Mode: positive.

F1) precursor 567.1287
Dominant (above 70% of base peak):
518.0991 [C31H18O8+•]
Major (30-70%):
413.0653 [C24H13O7+],519.1068 [C31H19O8+ loss of CH4O2],549.1180
Minor (10-30%):
385.0711,419.1099,447.1068 [C25H19O8+],490.1051,503.0768,521.1225 [C31H21O8+ loss of CH2O2]
Trace (below 10%):
121.0277 [C7H5O2+],267.0646 [C16H11O4+],415.0806 [C24H15O7+],428.0901,475.0811 [C29H15O7+ loss of C3H8O3],489.1032,517.0912 [C31H17O8+ loss of CH6O2],518.0114
Best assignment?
Likely formula C32H22O10 ([M+H]+, ion C32H23O10+). RT 627 s.

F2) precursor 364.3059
Dominant (above 70% of base peak):
328.2844 [C19H38NO3+ loss of 2 H2O],346.2951 [C19H40NO4+ loss of H2O]
Minor (10-30%):
104.0699 [C4H10NO2+],292.2629 [C19H34NO+ loss of H8O4],310.2744,364.3055 [C19H42NO5+ precursor]
Trace (below 10%):
86.0594 [C4H8NO+],88.0750,95.0850 [C7H11+],100.0756,109.1008,121.1009,134.0806,135.1161,224.2376,262.2507,346.3441,346.3657
What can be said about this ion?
Likely formula C19H41NO5 ([M+H]+, ion C19H42NO5+). RT 623 s.
Ranked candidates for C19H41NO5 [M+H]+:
- 1-amino-11,15-dimethylheptadeca-2,4,5,13,14-pentol, CCC(C)C(O)C(O)CC(C)CCCCCC(O)C(O)CC(O)CN 13%
- something else 87%

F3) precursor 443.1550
Dominant (above 70% of base peak):
199.1112 [C14H15O+],217.1218 [C14H17O2+]
Major (30-70%):
109.0642 [C7H9O+],121.0642 [C8H9O+],157.1008 [C12H13+],171.1164 [C13H15+],175.1114 [C12H15O+],189.1271 [C13H17O+],235.1326 [C14H19O3+]
Minor (10-30%):
81.0695 [C6H9+],105.0690 [C8H9+],107.0490 [C7H7O+],135.0436 [C8H7O2+],143.0847 [C11H11+],145.1011 [C11H13+],147.1164 [C11H15+]
Trace (below 10%):
107.0855 [C8H11+],217.0989
What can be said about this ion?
Formula C20H26O11 ([M+H]+), rings plus double bonds: 8. No structure assigned. RT 632 s.

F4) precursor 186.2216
Dominant (above 70% of base peak):
130.1585 [C8H20N+ loss of C4H8],186.2213 [C12H28N+ precursor]
Trace (below 10%):
123.8939,128.1428 [C8H18N+ loss of C4H10]
Annotation?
Ion formula C12H28N+; adduct and structure open. Class: Organonitrogen compounds. RT 633 s.

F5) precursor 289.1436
Dominant (above 70% of base peak):
201.1273 [C14H17O+ loss of C3H4O3],229.1222 [C15H17O2+ loss of C2H4O2]
Minor (10-30%):
159.0800 [C11H11O+],173.0959 [C12H13O+],211.1117 [C15H15O+ loss of C2H6O3],214.0988 [C14H14O2+•],219.1379 [C14H19O2+ loss of C3H2O2],289.1437 [C17H21O4+ precursor]
Trace (below 10%):
143.0851 [C11H11+],172.0877,183.1166 [C14H15+],186.1038,187.1116 [C13H15O+],216.1141,243.1382,247.1329 [C15H19O3+ loss of C2H2O],261.1489,271.1325 [C17H19O3+ loss of H2O]
What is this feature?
Ion formula C17H21O4+; adduct and structure open. RT 639 s.

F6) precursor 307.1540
Dominant (above 70% of base peak):
219.1377 [C14H19O2+ loss of C3H4O3]
Major (30-70%):
247.1326 [C15H19O3+ loss of C2H4O2],261.1483 [C16H21O3+ loss of CH2O2]
Trace (below 10%):
159.0800,161.0958 [C11H13O+],163.0751 [C10H11O2+],173.0956,187.0756,191.0697 [C11H11O3+],191.1429 [C13H19O+],201.1271 [C14H17O+],205.0864,219.1734,221.1180,229.1219,233.0796 [C13H13O4+ loss of C4H10O],243.1375 [C16H19O2+ loss of CH2O2 + H2O],289.1465
What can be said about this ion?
Likely formula C17H22O5 ([M+H]+, ion C17H23O5+). RT 639 s.

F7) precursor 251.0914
Dominant (above 70% of base peak):
191.0702 [C11H11O3+ loss of C2H4O2]
Major (30-70%):
163.0751 [C10H11O2+ loss of C3H4O3]
Minor (10-30%):
205.0858 [C12H13O3+ loss of CH2O2],233.0805 [C13H13O4+ loss of H2O]
Trace (below 10%):
92.9034,135.0802 [C9H11O+],145.0647,149.0594 [C9H9O2+],159.0803,165.0544 [C9H9O3+ loss of C4H6O2],173.0598 [C11H9O2+ loss of C2H6O3],177.0551 [C10H9O3+ loss of C3H6O2],177.0908 [C11H13O2+ loss of C2H2O3],187.0753 [C12H11O2+ loss of CH2O2 + H2O],189.0907,190.0621,215.0696
What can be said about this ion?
Likely formula C13H14O5 ([M+H]+, ion C13H15O5+). RT 640 s.

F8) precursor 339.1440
Dominant (above 70% of base peak):
109.0643 [C7H9O+],121.0644 [C8H9O+],171.1164 [C13H15+],199.1113 [C14H15O+]
Major (30-70%):
81.0695 [C6H9+],135.0437 [C8H7O2+],135.0798 [C9H11O+],143.0852 [C11H11+],157.1008 [C12H13+],175.1115 [C12H15O+],189.1271 [C13H17O+],217.1219 [C14H17O2+]
Minor (10-30%):
93.0694 [C7H9+],107.0487 [C7H7O+],107.0850 [C8H11+],137.0594 [C8H9O2+],147.1166 [C11H15+],177.0543 [C10H9O3+]
What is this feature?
Likely formula C17H22O7 ([M+H]+, ion C17H23O7+). RT 632 s.

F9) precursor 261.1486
Dominant (above 70% of base peak):
201.1273 [C14H17O+ loss of C2H4O2]
Major (30-70%):
159.0800 [C11H11O+],172.0881 [C12H12O+•],173.0958 [C12H13O+ loss of C4H8O2],183.1167 [C14H15+ loss of C2H6O3],186.1037 [C13H14O+•]
Minor (10-30%):
143.0852 [C11H11+],145.1008 [C11H13+],155.0853 [C12H11+],161.0956 [C11H13O+],168.0931,173.1324 [C13H17+ loss of C3H4O3],233.1171
Trace (below 10%):
141.0695 [C11H9+],158.0723,159.1165 [C12H15+],160.0878,187.1111 [C13H15O+ loss of C3H6O2]
What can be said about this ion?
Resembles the [M+H-H2O]+ spectrum of 3-(2,2-dimethyl(2H-3,4,5,6-tetrahydropyran-4-yl))-3-(4-methylphenyl)propanoic acid (Cc1ccc(C(CC(=O)O)C2CCOC(C)(C)C2)cc1, m/z 259.1693); the precursor differs by +O -CH2. That gives C16H21O3+. Treat the relationship as a lead only. Possibly an in-source product of F6. RT 639 s.

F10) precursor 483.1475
Dominant (above 70% of base peak):
275.1253 [C14H20NaO4+],335.1463 [C16H24NaO6+]
Major (30-70%):
293.1358 [C14H22NaO5+],379.1358 [C17H24NaO8+]
Minor (10-30%):
127.0000 [C3H4NaO4+],231.1356 [C13H20NaO2+],291.1567 [C15H24NaO4+],353.1567 [C16H26NaO7+],397.1466 [C17H26NaO9+ loss of C3H2O3]
Trace (below 10%):
249.1458 [C13H22NaO3+],275.1598,311.1468,379.0824,395.1672,421.1631,439.1571 [C19H28NaO10+ loss of CO2],465.1925,483.1465 [C20H28NaO12+ precursor]
Identity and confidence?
Likely formula C20H28O12 ([M+Na]+, ion C20H28NaO12+). RT 635 s.

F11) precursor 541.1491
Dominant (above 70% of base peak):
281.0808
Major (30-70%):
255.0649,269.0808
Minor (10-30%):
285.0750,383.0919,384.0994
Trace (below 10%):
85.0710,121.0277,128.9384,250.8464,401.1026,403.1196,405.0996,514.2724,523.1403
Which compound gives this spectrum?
Unassigned. RT 636 s.

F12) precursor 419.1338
Dominant (above 70% of base peak):
195.0284 [C9H7O5+]
Major (30-70%):
249.0393 [C12H9O6+]
Minor (10-30%):
165.0178 [C8H5O4+],183.0285 [C8H7O5+],193.0127 [C9H5O5+],231.0287 [C12H7O5+],237.0391 [C11H9O6+],287.0928,299.0913 [C17H15O5+]
Trace (below 10%):
121.0276,161.0595 [C10H9O2+],166.0310,203.0332 [C11H7O4+],213.0392 [C9H9O6+],221.0438 [C11H9O5+],267.0503,285.0607,311.0902 [C18H15O5+]
What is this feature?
Likely formula C21H22O9 ([M+H]+, ion C21H23O9+). RT 645 s.

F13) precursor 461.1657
Dominant (above 70% of base peak):
217.1221 [C14H17O2+]
Major (30-70%):
171.1165 [C13H15+],175.1113 [C12H15O+],189.1271 [C13H17O+],199.1114 [C14H15O+],235.1328 [C14H19O3+]
Minor (10-30%):
81.0695 [C6H9+],93.0695 [C7H9+],107.0851 [C8H11+],109.0645 [C7H9O+],121.0642 [C8H9O+],127.0749 [C7H11O2+],135.0801 [C9H11O+],145.1007 [C11H13+],147.1164 [C11H15+],157.1008 [C12H13+],173.0958 [C12H13O+],207.1378 [C13H19O2+]
What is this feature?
Tentative composition C20H29O12+. Another ion of the same compound would help confirm this. RT 632 s.

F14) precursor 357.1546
Dominant (above 70% of base peak):
147.1164 [C11H15+],199.1113 [C14H15O+],217.1220 [C14H17O2+]
Major (30-70%):
93.0694 [C7H9+],121.0642 [C8H9O+],127.0748 [C7H11O2+],135.0799 [C9H11O+],157.1007 [C12H13+],171.1164 [C13H15+],175.1113 [C12H15O+],189.1271 [C13H17O+]
Minor (10-30%):
81.0695 [C6H9+],99.0436 [C5H7O2+],107.0850 [C8H11+],109.0642 [C7H9O+],145.1007 [C11H13+],173.0958 [C12H13O+],235.1328 [C14H19O3+]
Annotation?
Likely formula C17H24O8 ([M+H]+, ion C17H25O8+). RT 633 s.

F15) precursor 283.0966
Dominant (above 70% of base peak):
283.0963 [C17H15O4+ precursor]
Major (30-70%):
268.0730 [C16H12O4+•]
Minor (10-30%):
240.0778 [C15H12O3+•]
Trace (below 10%):
81.0697,93.0696,95.0854,107.0850,119.0851,121.0280 [C7H5O2+],133.1011,159.1166,161.1330,173.1320,187.1475,189.1631,199.1476,201.1635,268.9785
What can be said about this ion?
Ion formula C17H15O4+; adduct and structure open. Class: Flavonoids. RT 636 s.

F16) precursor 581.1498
Dominant (above 70% of base peak):
167.0336 [C8H7O4+]
Major (30-70%):
315.0863 [C17H15O6+]
Trace (below 10%):
127.0380 [C6H7O3+],193.0491 [C10H9O4+]
Which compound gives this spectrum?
Ion formula C26H29O15+; adduct and structure open. RT 649 s.

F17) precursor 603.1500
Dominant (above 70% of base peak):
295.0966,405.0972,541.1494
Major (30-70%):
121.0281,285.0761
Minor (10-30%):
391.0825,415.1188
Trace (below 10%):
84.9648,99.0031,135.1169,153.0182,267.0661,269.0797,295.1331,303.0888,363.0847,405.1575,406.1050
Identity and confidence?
No confident match or formula. RT 646 s.

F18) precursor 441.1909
Dominant (above 70% of base peak):
409.1641 [C24H25O6+ loss of CH4O]
Major (30-70%):
271.1328 [C17H19O3+],391.1535 [C24H23O5+ loss of CH6O2]
Minor (10-30%):
267.0650 [C16H11O4+]
Trace (below 10%):
121.0281,239.0705,255.0652,268.0731,281.0807,293.0802,363.1585,373.1434
Which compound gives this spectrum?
Likely formula C25H28O7 ([M+H]+, ion C25H29O7+). RT 643 s.

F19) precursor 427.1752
Dominant (above 70% of base peak):
257.1170 [C16H17O3+],395.1489 [C23H23O6+ loss of CH4O],409.1653
Major (30-70%):
267.0650 [C16H11O4+],271.1329 [C17H19O3+],391.1537 [C24H23O5+ loss of 2 H2O]
Minor (10-30%):
121.0282 [C7H5O2+],289.1071 [C16H17O5+],377.1387
Trace (below 10%):
124.9951,161.8374,165.0182 [C8H5O4+],183.0285 [C8H7O5+],203.8777,359.1341,392.1585
Which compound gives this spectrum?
Ion formula C24H27O7+; adduct and structure open. RT 623 s.
Ranked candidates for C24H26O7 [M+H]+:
- COC(=O)C1(CC=C(C)C)OC(C)(C)C2CC(=O)C=C3C(=O)c4c(O)cccc4OC321 14%
- something else 86%

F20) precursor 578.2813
Dominant (above 70% of base peak):
219.1380 [C14H19O2+]
Major (30-70%):
237.1486 [C14H21O3+]
Minor (10-30%):
147.1165 [C11H15+],149.1322 [C11H17+],201.1273 [C14H17O+]
Trace (below 10%):
85.0280,92.1023,149.0597 [C9H9O2+],162.9715,173.1318 [C13H17+],191.1427 [C13H19O+],207.1383,219.1624,247.1290,277.9699
Annotation?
Likely formula C26H40O13 ([M+NH4]+, ion C26H44NO13+). RT 628 s.

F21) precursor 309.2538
Dominant (above 70% of base peak):
236.1643 [C14H22NO2+ loss of C4H11N]
Major (30-70%):
123.1163 [C9H15+]
Minor (10-30%):
170.1172 [C9H16NO2+],309.2542 [C18H33N2O2+ precursor]
Trace (below 10%):
81.0697,97.0803,162.2078,199.2552,208.1692 [C13H22NO+],236.1367
What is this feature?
Likely formula C18H32N2O2 ([M+H]+, ion C18H33N2O2+). RT 646 s.

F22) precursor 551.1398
Dominant (above 70% of base peak):
303.0862 [C16H15O6+]
Major (30-70%):
153.0181 [C7H5O4+],171.0286 [C7H7O5+]
Minor (10-30%):
177.0545 [C10H9O3+],179.0339 [C9H7O4+]
Trace (below 10%):
85.0282,109.0282,127.0385,137.0594,151.0752 [C9H11O2+],195.0290,219.0281,261.0387,261.0758,285.0754 [C16H13O5+]
Annotation?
Likely formula C25H26O14 ([M+H]+, ion C25H27O14+). Class: Flavonoids. RT 625 s.
Ranked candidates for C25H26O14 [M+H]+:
- COc1ccc(C2CC(=O)c3c(O)cc(OC4OC(COC(=O)CC(=O)O)C(O)C(O)C4O)cc3O2)cc1O (in silico) 19%
- something else 81%

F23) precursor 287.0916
Dominant (above 70% of base peak):
153.0182 [C7H5O4+]
Major (30-70%):
161.0597 [C10H9O2+]
Minor (10-30%):
171.0288 [C7H7O5+]
Trace (below 10%):
105.0700,121.0283,121.0644 [C8H9O+],133.0647 [C9H9O+],135.0803 [C9H11O+],137.0596 [C8H9O2+],203.0693 [C12H11O3+ loss of C4H4O2],269.0820,287.0915 [C16H15O5+ precursor]
Best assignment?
[M+H]+, C16H14O5, COc1ccc(C2CC(=O)c3c(O)cc(O)cc3O2)cc1, isosakuranetin [level 2]. Compound class: Flavonoids. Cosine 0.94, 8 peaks. RT 643 s.

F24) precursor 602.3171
Dominant (above 70% of base peak):
255.2105 [C19H27+],273.2214 [C19H29O+]
Major (30-70%):
85.0280 [C4H5O2+],105.0179 [C3H5O4+],109.0280 [C6H5O2+],127.0386 [C6H7O3+],301.2165
Minor (10-30%):
87.0074 [C3H3O3+],97.0280 [C5H5O2+],99.0436 [C5H7O2+],145.0492 [C6H9O4+],159.0285 [C6H7O5+],231.0495 [C9H11O7+],283.2050 [C20H27O+],319.2271
Trace (below 10%):
147.0284 [C5H7O5+],191.1435 [C13H19O+],213.0398
Which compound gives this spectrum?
Likely formula C29H44O12 ([M+NH4]+, ion C29H48NO12+). RT 650 s.

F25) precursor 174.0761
Dominant (above 70% of base peak):
97.0280 [C5H5O2+ loss of C2H7NO2]
Minor (10-30%):
84.0440 [C4H6NO+ loss of C3H6O3],85.0280 [C4H5O2+ loss of C3H7NO2],96.0440 [C5H6NO+ loss of C2H6O3],114.0546 [C5H8NO2+ loss of C2H4O2]
Trace (below 10%):
83.9493,86.0595,97.1056,102.0546 [C4H8NO2+ loss of C3H4O2],115.0386 [C5H7O3+ loss of C2H5NO],174.0758 [C7H12NO4+ precursor]
What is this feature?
Ion formula C7H12NO4+; adduct and structure open. Class: Organooxygen compounds. RT 623 s.

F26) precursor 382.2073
Dominant (above 70% of base peak):
85.0280 [C4H5O2+],127.0385 [C6H7O3+]
Major (30-70%):
87.0072 [C3H3O3+],97.0279 [C5H5O2+],105.0178 [C3H5O4+],109.0280 [C6H5O2+],159.0284 [C6H7O5+]
Minor (10-30%):
81.0331 [C5H5O+],99.0437 [C5H7O2+],145.0491 [C6H9O4+]
Trace (below 10%):
129.0183 [C5H5O4+],147.0287,161.0228,189.0402,213.0388,231.0501,245.0286
What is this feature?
Likely formula C16H28O9 ([M+NH4]+, ion C16H32NO9+). Class: Fatty Acyls. RT 651 s.

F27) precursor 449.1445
Dominant (above 70% of base peak):
287.0914 [C16H15O5+]
Minor (10-30%):
153.0179 [C7H5O4+],161.0594 [C10H9O2+]
Trace (below 10%):
100.0462,139.8944,171.0282 [C7H7O5+],183.0287,195.0284,219.0284,231.0283,261.0396,287.1291,299.0928
What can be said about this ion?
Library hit: Isosakuranin; C22H24O10; [M+H]+; COc1ccc(C2CC(=O)c3c(O)cc(OC4OC(CO)C(O)C(O)C4O)cc3O2)cc1. A positional isomer or stereoisomer could give the same spectrum. (Phenylpropanoids and polyketides > Flavonoids). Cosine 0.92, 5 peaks. RT 645 s.

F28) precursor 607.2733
Dominant (above 70% of base peak):
607.2725 [C29H44NaO12+ precursor]
Major (30-70%):
271.0423 [C9H12NaO8+],563.2832
Minor (10-30%):
227.0514 [C8H12NaO6+],359.2186 [C20H32NaO4+]
Trace (below 10%):
169.0493 [C8H9O4+],256.8263,269.0808 [C16H13O4+],351.3943,521.2759,546.2736
What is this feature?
Likely formula C29H44O12 ([M+Na]+, ion C29H44NaO12+). Class: Prenol lipids. RT 650 s.

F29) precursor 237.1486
Dominant (above 70% of base peak):
147.1165 [C11H15+ loss of C3H6O3]
Major (30-70%):
119.0851 [C9H11+]
Minor (10-30%):
91.0538 [C7H7+],93.0695 [C7H9+],105.0694 [C8H9+],107.0850 [C8H11+],117.0696 [C9H9+],131.0488,131.0852 [C10H11+],145.0642,145.1008 [C11H13+ loss of C3H8O3],149.0591 [C9H9O2+ loss of C5H12O],149.1317 [C11H17+ loss of C3H4O3],159.1165 [C12H15+ loss of C2H6O3],173.1321 [C13H17+ loss of CH2O2 + H2O],201.1275 [C14H17O+ loss of 2 H2O]
Trace (below 10%):
121.0646 [C8H9O+],133.1006 [C10H13+]
Best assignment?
Ion formula C14H21O3+; adduct and structure open. RT 628 s.

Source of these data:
Sample origin: Sorghum bicolor
Instrument: Orbitrap Fusion
Study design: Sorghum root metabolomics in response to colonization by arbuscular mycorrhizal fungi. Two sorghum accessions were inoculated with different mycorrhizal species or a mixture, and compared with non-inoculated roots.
Sample metadata: method: HSS T3 reversed-phase LC, positive ESI, Orbitrap Fusion; strain: accession PI56; material: root
Title: Sorghum Root Metabolomics
